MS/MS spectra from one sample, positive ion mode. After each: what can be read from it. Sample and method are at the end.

{"SpectrumId": 1, "SelectedIonMz": 195.1381, "ChargeState": "1+", "MZ": [81.0702, 93.0701, 79.0545, 95.0857, 135.1170, 107.0857, 91.0544, 149.1328, 133.1014, 81.0338], "intensity": [100, 69, 43, 37, 34, 33, 32, 30, 26, 24], "annotation": ["C6H9+", "C7H9+", "C6H7+", "C7H11+", "C10H15+ loss of C2H4O2", "C8H11+ loss of C4H8O2", "C7H7+", "C11H17+ loss of CH2O2", "", "C5H5O+"]}
Call: The ion is C12H19O2+. May be an in-source fragment. Estimated probability 1.00. It comes off at 12.6 min.

{"SpectrumId": 2, "SelectedIonMz": 356.2804, "ChargeState": "1+", "MZ": [81.0702, 135.1169, 93.0701, 107.0857, 275.2010, 98.0967, 91.0545, 79.0545, 95.0857, 181.1225], "intensity": [100, 95, 79, 74, 60, 58, 56, 55, 54, 51], "annotation": ["C6H9+", "C10H15+", "C7H9+", "C8H11+", "C18H27O2+ loss of C2H11NO2", "C6H12N+", "C7H7+", "C6H7+", "C7H11+", "C11H17O2+"]}
Call: The ion is C20H38NO4+. Estimated probability 0.94. It comes off at 12.6 min.

{"SpectrumId": 3, "SelectedIonMz": 291.2317, "ChargeState": "1+", "MZ": [93.0701, 107.0857, 79.0545, 121.1014, 291.2314, 81.0702, 135.1170, 119.0858, 95.0857, 91.0544], "intensity": [100, 63, 63, 58, 52, 51, 50, 43, 38, 36], "annotation": ["C7H9+", "C8H11+", "C6H7+", "", "precursor", "C6H9+", "C10H15+", "C9H11+", "C7H11+", "C7H7+"]}
Call: The ion is C19H31O2+. Estimated probability 1.00. It comes off at 12.6 min.

{"SpectrumId": 4, "SelectedIonMz": 149.1328, "ChargeState": "1+", "MZ": [149.1329, 81.0702, 93.0701, 107.0857, 79.0546, 121.1014, 95.0857, 91.0544, 107.0494, 83.0859], "intensity": [100, 71, 60, 57, 29, 19, 9, 8, 6, 4], "annotation": ["precursor", "C6H9+ loss of C5H8", "C7H9+ loss of C4H8", "C8H11+ loss of C3H6", "C6H7+ loss of C5H10", "", "C7H11+ loss of C4H6", "C7H7+ loss of C4H10", "", "C6H11+ loss of C5H6"]}
Call: The ion is C11H17+. Estimated probability 1.00. It comes off at 12.6 min.

{"SpectrumId": 5, "SelectedIonMz": 263.2007, "ChargeState": "1+", "MZ": [93.0701, 263.2008, 121.1014, 79.0546, 97.0650, 107.0857, 91.0544, 133.1014, 81.0702, 119.0857], "intensity": [100, 75, 74, 60, 52, 48, 44, 44, 40, 28], "annotation": ["C7H9+", "precursor", "", "C6H7+", "C6H9O+", "C8H11+", "C7H7+", "", "C6H9+", "C9H11+"]}
Call: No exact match. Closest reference: nandrolone, CC12CCC3C4=C(CCC3C1CCC2O)CC(=O)CC4 ([M+H]+ 275.2006), shifted by -12.0000 (-C). Ion C17H27O2+, neutral C17H26O2. The formula is firmer than the structure. It comes off at 12.6 min.

{"SpectrumId": 6, "SelectedIonMz": 159.1172, "ChargeState": "1+", "MZ": [159.1172, 131.0858, 117.0700, 105.0700, 91.0544, 79.0545, 130.0780, 144.0936, 81.0703, 129.0700], "intensity": [100, 60, 42, 13, 13, 5, 5, 4, 4, 3], "annotation": ["precursor", "C10H11+ loss of C2H4", "C9H9+ loss of C3H6", "C8H9+ loss of C4H6", "C7H7+ loss of C5H8", "C6H7+ loss of C6H8", "", "", "C6H9+ loss of C6H6", "C10H9+ loss of C2H6"]}
Call: The ion is C12H15+. Estimated probability 1.00. It comes off at 12.6 min.

{"SpectrumId": 7, "SelectedIonMz": 239.1645, "ChargeState": "1+", "MZ": [81.0338, 193.1226, 157.1016, 95.0493, 83.0858, 81.0702, 197.1329, 91.0544, 183.1172, 175.1121], "intensity": [100, 66, 47, 42, 40, 39, 32, 30, 26, 24], "annotation": ["C5H5O+", "C12H17O2+ loss of C2H6O", "C12H13+ loss of C2H10O3", "C6H7O+", "C6H11+", "C6H9+", "", "C7H7+", "", "C12H15O+ loss of C2H8O2"]}
Call: The ion is C14H23O3+. Estimated probability 1.00. It comes off at 12.6 min.

{"SpectrumId": 8, "SelectedIonMz": 349.2378, "ChargeState": "1+", "MZ": [159.0809, 349.2377, 271.1695, 119.0858, 105.0701, 317.2117, 91.0544, 79.0546, 81.0702, 187.1122], "intensity": [100, 67, 40, 38, 38, 37, 35, 28, 27, 25], "annotation": ["C11H11O+", "precursor", "C18H23O2+ loss of C3H10O2", "C9H11+", "C8H9+", "C20H29O3+ loss of CH4O", "C7H7+", "C6H7+", "C6H9+", "C13H15O+"]}
Call: The ion is C21H33O4+. Estimated probability 1.00. It comes off at 12.6 min.

{"SpectrumId": 9, "SelectedIonMz": 321.2427, "ChargeState": "1+", "MZ": [275.2007, 81.0702, 105.0701, 133.1015, 119.0859, 95.0858, 93.0700, 107.0857, 91.0544, 79.0546], "intensity": [100, 56, 37, 36, 36, 33, 30, 28, 27, 25], "annotation": ["C18H27O2+ loss of C2H6O", "C6H9+", "C8H9+", "", "C9H11+", "C7H11+", "C7H9+", "C8H11+", "C7H7+", "C6H7+"]}
Call: The ion is C20H33O3+. Estimated probability 1.00. It comes off at 12.6 min.

{"SpectrumId": 10, "SelectedIonMz": 339.2537, "ChargeState": "1+", "MZ": [275.2009, 81.0702, 95.0857, 107.0857, 93.0701, 119.0858, 133.1013, 293.2111, 105.0701, 91.0545], "intensity": [100, 76, 48, 44, 43, 42, 42, 36, 34, 32], "annotation": ["C18H27O2+ loss of C2H8O2", "C6H9+", "C7H11+", "C8H11+", "C7H9+", "C9H11+", "", "C18H29O3+ loss of C2H6O", "C8H9+", "C7H7+"]}
Call: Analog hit: FA 18:2;O3 | [M+H-H2O]+ | delta +28.0313 | +C2H4. Ion formula C20H35O4+. Likely change: C2H4 more (chain two carbons longer, or two methyls). It comes off at 12.6 min.

{"SpectrumId": 11, "SelectedIonMz": 337.2375, "ChargeState": "1+", "MZ": [81.0701, 291.1955, 123.0806, 273.1852, 93.0701, 95.0857, 79.0545, 107.0857, 95.0493, 109.0650], "intensity": [100, 75, 70, 54, 48, 48, 46, 42, 42, 40], "annotation": ["C6H9+", "", "C8H11O+", "", "C7H9+", "C7H11+", "C6H7+", "C8H11+", "C6H7O+", "C7H9O+"]}
Call: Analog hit: FA 18:3;O2 | [M+H-H2O]+ | delta +44.0262 | +C2H4O. Ion formula C20H33O4+. The formula is firmer than the structure. It comes off at 12.6 min.

{"SpectrumId": 12, "SelectedIonMz": 293.2112, "ChargeState": "1+", "MZ": [81.0702, 95.0857, 275.2009, 109.1014, 293.2110, 93.0701, 79.0545, 107.0857, 105.0701, 133.1015], "intensity": [100, 77, 76, 54, 42, 34, 32, 31, 29, 28], "annotation": ["C6H9+", "C7H11+", "C18H27O2+ loss of H2O", "C8H13+", "precursor", "C7H9+", "C6H7+", "C8H11+", "C8H9+", ""]}
Call: The ion is C18H29O3+. Class: Fatty Acyls. Estimated probability 1.00. It comes off at 12.6 min.

{"SpectrumId": 13, "SelectedIonMz": 309.2422, "ChargeState": "1+", "MZ": [97.0650, 263.2008, 81.0702, 133.1014, 95.0857, 93.0701, 147.1170, 193.1226, 121.1014, 107.0857], "intensity": [100, 92, 39, 31, 24, 24, 21, 21, 21, 20], "annotation": ["C6H9O+", "C17H27O2+ loss of C2H6O", "C6H9+", "", "C7H11+", "C7H9+", "C11H15+", "C12H17O2+", "", "C8H11+"]}
Call: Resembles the [M+H]+ spectrum of FA 18:3 ethyl ester (m/z 307.2632); the precursor differs by +O -CH2. Ion C19H33O3+, neutral C19H32O3. Treat the relationship as a lead only. It comes off at 12.6 min.

{"SpectrumId": 14, "SelectedIonMz": 181.1226, "ChargeState": "1+", "MZ": [93.0701, 79.0546, 163.1120, 135.1171, 83.0494, 181.1227, 107.0857, 81.0702, 121.1014, 91.0544], "intensity": [100, 89, 87, 83, 64, 64, 56, 50, 47, 45], "annotation": ["C7H9+ loss of C4H8O2", "C6H7+", "C11H15O+ loss of H2O", "C10H15+ loss of CH2O2", "C5H7O+ loss of C6H10O", "precursor", "C8H11+ loss of C3H6O2", "C6H9+", "", "C7H7+ loss of C4H10O2"]}
Call: Level 3: C11H16O2 | [M+H]+ | Dihydroactinidiolide or isomer | CC1(C)CCCC2(C)OC(=O)C=C12. It comes off at 12.6 min.

{"SpectrumId": 15, "SelectedIonMz": 386.2908, "ChargeState": "1+", "MZ": [193.1227, 97.1014, 125.0963, 107.0858, 239.1647, 81.0702, 83.0858, 81.0339, 319.2268, 79.0546], "intensity": [100, 66, 63, 43, 43, 36, 36, 28, 28, 28], "annotation": ["C12H17O2+", "C7H13+", "C8H13O+", "C8H11+", "C14H23O3+", "C6H9+", "C6H11+", "C5H5O+", "C20H31O3+ loss of CH9NO2", "C6H7+"]}
Call: The ion is C21H40NO5+. Estimated probability 0.99. It comes off at 12.6 min.

{"SpectrumId": 16, "SelectedIonMz": 281.2112, "ChargeState": "1+", "MZ": [235.1697, 133.1014, 81.0702, 95.0857, 93.0701, 97.0650, 107.0857, 91.0544, 121.1013, 105.0701], "intensity": [100, 63, 63, 47, 42, 33, 32, 32, 31, 28], "annotation": ["C15H23O2+ loss of C2H6O", "", "C6H9+", "C7H11+", "C7H9+", "C6H9O+", "C8H11+", "C7H7+", "", "C8H9+"]}
Call: C17H29O3+; most likely C17H28O3 as [M+H]+. No structure assigned. Estimated probability 0.90. It comes off at 12.6 min.

{"SpectrumId": 17, "SelectedIonMz": 335.2579, "ChargeState": "1+", "MZ": [93.0701, 335.2586, 81.0702, 105.0701, 91.0544, 95.0857, 119.0858, 79.0545, 289.1804, 121.1014], "intensity": [100, 81, 81, 80, 78, 74, 72, 71, 65, 60], "annotation": ["C7H9+", "precursor", "C6H9+", "C8H9+", "C7H7+", "C7H11+", "C9H11+", "C6H7+", "", ""]}
Call: The ion is C21H35O3+. Estimated probability 0.99. It comes off at 12.6 min.

{"SpectrumId": 18, "SelectedIonMz": 193.1225, "ChargeState": "1+", "MZ": [81.0338, 95.0493, 91.0544, 79.0545, 105.0701, 193.1225, 93.0701, 119.0857, 83.0858, 133.1014], "intensity": [100, 40, 21, 16, 16, 15, 13, 13, 12, 12], "annotation": ["C5H5O+", "C6H7O+ loss of C6H10O", "C7H7+", "C6H7+", "C8H9+ loss of C4H8O2", "precursor", "C7H9+", "C9H11+ loss of C3H6O2", "C6H11+", ""]}
Call: The ion is C12H17O2+. May be an in-source fragment. Estimated probability 1.00. It comes off at 12.6 min.

{"SpectrumId": 19, "SelectedIonMz": 227.1646, "ChargeState": "1+", "MZ": [135.1170, 93.0700, 79.0546, 107.0857, 145.1015, 81.0702, 181.1228, 97.0650, 121.1013, 163.1120], "intensity": [100, 48, 41, 37, 21, 21, 19, 18, 15, 14], "annotation": ["C10H15+ loss of C3H8O3", "C7H9+", "C6H7+", "C8H11+", "C11H13+ loss of C2H10O3", "C6H9+", "C11H17O2+ loss of C2H6O", "C6H9O+", "", "C11H15O+ loss of C2H8O2"]}
Call: The ion is C13H23O3+. Estimated probability 1.00. It comes off at 12.7 min.

{"SpectrumId": 20, "SelectedIonMz": 380.2799, "ChargeState": "1+", "MZ": [380.2813, 98.0966, 177.1278, 81.0702, 275.2006, 140.1072, 119.0858, 133.1013, 163.1119, 95.0857], "intensity": [100, 96, 40, 36, 30, 29, 23, 22, 20, 20], "annotation": ["precursor", "C6H12N+", "C12H17O+", "C6H9+", "C18H27O2+", "C8H14NO+", "C9H11+", "", "C11H15O+", "C7H11+"]}
Call: The ion is C22H38NO4+. Estimated probability 0.99. It comes off at 12.7 min.

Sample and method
Study organism: Solanum lycopersicum
MS platform: Q Exactive
Preparation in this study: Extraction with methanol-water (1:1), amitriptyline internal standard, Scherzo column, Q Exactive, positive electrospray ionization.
Extract: methanol-water (1:1)
Material: soil
Method: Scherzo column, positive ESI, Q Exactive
Project: Tomato Endophyte Positive Mode
